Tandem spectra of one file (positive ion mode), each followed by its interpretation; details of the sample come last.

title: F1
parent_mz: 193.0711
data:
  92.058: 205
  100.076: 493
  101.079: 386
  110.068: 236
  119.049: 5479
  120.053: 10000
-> Not annotated. Retention 480 s.

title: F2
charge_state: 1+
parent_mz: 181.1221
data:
  79.055: 106  # C6H7+
  81.070: 236  # C6H9+
  93.070: 370  # C7H9+
  95.086: 530  # C7H11+
  107.086: 1064  # C8H11+
  109.101: 101  # C8H13+
  111.968: 111
  119.086: 114  # C9H11+
  121.065: 120  # C8H9O+
  121.101: 819  # C9H13+
  123.080: 306  # C8H11O+
  125.060: 216  # C7H9O2+
  135.117: 2053  # C10H15+
  139.076: 334  # C8H11O2+
  145.101: 533  # C11H13+
  153.127: 132  # C10H17O+
  163.112: 1769  # C11H15O+
  181.122: 10000  # C11H17O2+ (precursor)
-> Dihydroactinidiolide, C11H16O2, [M+H]+, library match (level 2). SMILES CC1(C)CCCC2(C)OC(=O)C=C12. Retention 482 s.

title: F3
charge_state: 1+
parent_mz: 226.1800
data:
  99.081: 600  # C6H11O+
  105.070: 376
  107.085: 398
  114.956: 300
  131.086: 567  # C10H11+
  133.101: 2908  # C10H13+
  145.101: 479  # C11H13+
  147.117: 962  # C11H15+
  149.096: 374
  150.063: 674
  161.969: 815
  162.007: 428
  163.112: 857  # C11H15O+
  163.149: 996  # C12H19+
  173.133: 10000  # C13H17+
  191.143: 8794  # C13H19O+
  209.154: 4670  # C13H21O2+
  226.181: 1594  # C13H24NO2+ (precursor)
-> Ion formula C13H24NO2+; adduct and structure open. Retention 482 s.

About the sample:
Source given for the study: environmental samples
Mass spectrometer: Q Exactive
Study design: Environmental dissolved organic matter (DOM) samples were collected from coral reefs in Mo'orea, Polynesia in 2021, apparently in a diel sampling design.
Material: reef water dissolved organic matter
Setting: coral reef
Dataset: Moorea2021 Diel PearlJam Recharge
